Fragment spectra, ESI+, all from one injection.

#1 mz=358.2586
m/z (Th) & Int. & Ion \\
67.0546 & 96 & C5H7+ \\
69.0703 & 74 & C5H9+ \\
72.0446 & 139 & C3H6NO+ \\
74.0603 & 76 & C3H8NO+ \\
81.0700 & 124 & C6H9+ \\
86.0965 & 326 & C5H12N+ \\
91.0542 & 274 & C7H7+ \\
93.0699 & 90 & C7H9+ \\
95.0855 & 187 & C7H11+ \\
97.1010 & 97 & C7H13+ \\
107.0854 & 76 & C8H11+ \\
109.1012 & 77 & C8H13+ \\
112.1119 & 83 & C7H14N+ \\
125.0961 & 98 & C8H13O+ \\
126.1278 & 74 & C8H16N+ \\
140.1067 & 125 & C8H14NO+ \\
154.1226 & 159 & C9H16NO+ \\
158.1176 & 446 & C8H16NO2+ \\
172.1332 & 999 & C9H18NO2+ \\
186.1487 & 91 & C10H20NO2+ \\
210.1487 & 139 & C12H20NO2+ \\
211.1328 & 191 & C12H19O3+ \\
228.1594 & 191 & C12H22NO3+ \\
244.1550 & 79 & C12H22NO4+ \\
268.0790 & 78 &  \\
293.2105 & 75 & C18H29O3+ (loss of CH7NO2) \\
340.2467 & 84 & C19H34NO4+ (loss of H2O) \\
358.2631 & 150 & precursor \\
-> Ion formula probably C19H36NO5+. RT 2.8 min.

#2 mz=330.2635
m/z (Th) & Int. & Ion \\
55.0546 & 44 & C4H7+ \\
67.0545 & 58 & C5H7+ \\
69.0702 & 33 &  \\
81.0700 & 56 & C6H9+ \\
83.0856 & 42 & C6H11+ \\
93.0699 & 40 & C7H9+ \\
95.0855 & 108 & C7H11+ \\
97.1012 & 63 & C7H13+ \\
107.0854 & 32 &  \\
109.1012 & 70 & C8H13+ \\
114.1277 & 999 & C7H16N+ \\
125.0960 & 49 & C8H13O+ \\
126.1277 & 106 & C8H16N+ \\
128.1434 & 51 & C8H18N+ \\
130.1227 & 48 & C7H16NO+ \\
140.1069 & 33 &  \\
144.1383 & 607 & C8H18NO+ \\
155.1066 & 45 & C9H15O2+ \\
158.1175 & 109 & C8H16NO2+ \\
172.1332 & 38 &  \\
173.1174 & 126 & C9H17O3+ \\
187.1330 & 35 &  \\
212.1646 & 37 &  \\
216.1598 & 44 & C11H22NO3+ \\
277.2158 & 43 & C18H29O2+ (loss of 2 H2O + NH3) \\
295.2262 & 88 & C18H31O3+ (loss of H2O + NH3) \\
312.2526 & 59 & C18H34NO3+ (loss of H2O) \\
330.2635 & 298 & precursor \\
-> The ion is C18H36NO4+. RT 2.8 min.

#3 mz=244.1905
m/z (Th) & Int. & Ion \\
55.0548 & 26 &  \\
57.0704 & 251 & C4H9+ \\
67.0545 & 29 &  \\
69.0702 & 31 &  \\
70.0655 & 38 &  \\
72.0810 & 28 &  \\
74.0967 & 192 & C4H12N+ \\
79.0543 & 45 & C6H7+ \\
81.0699 & 43 & C6H9+ \\
83.0857 & 28 &  \\
86.0966 & 26 &  \\
93.0698 & 27 &  \\
95.0853 & 31 &  \\
107.0856 & 79 & C8H11+ \\
121.1012 & 24 &  \\
124.1122 & 193 & C8H14N+ \\
125.0963 & 36 &  \\
135.0804 & 25 &  \\
152.1069 & 203 &  \\
153.0909 & 27 &  \\
170.1176 & 999 & C9H16NO2+ (loss of C4H10O) \\
171.1205 & 44 &  \\
195.1017 & 24 &  \\
198.1853 & 164 & C12H24NO+ (loss of CH2O2) \\
225.1673 & 48 &  \\
226.1804 & 537 & C13H24NO2+ (loss of H2O) \\
227.1837 & 35 &  \\
244.1914 & 51 & precursor \\
-> Ion C13H26NO3+, likely [M+H]+ of C13H25NO3; structure open. Likely class: Fatty Acyls. RT 2.8 min.
Possible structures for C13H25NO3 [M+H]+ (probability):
0.11 9-(butylamino)-9-oxononanoic acid, CCCCNC(=O)CCCCCCCC(=O)O
0.11 CC(C)CNC(=O)CCCCCCCC(=O)O (in silico)
0.78 other

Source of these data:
Source given for the study: environmental samples
MS platform: Q Exactive
Preparation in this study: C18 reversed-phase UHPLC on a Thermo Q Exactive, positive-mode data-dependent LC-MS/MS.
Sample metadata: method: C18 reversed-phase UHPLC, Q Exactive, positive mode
Project: EMP 500 Metabolomics
Tags: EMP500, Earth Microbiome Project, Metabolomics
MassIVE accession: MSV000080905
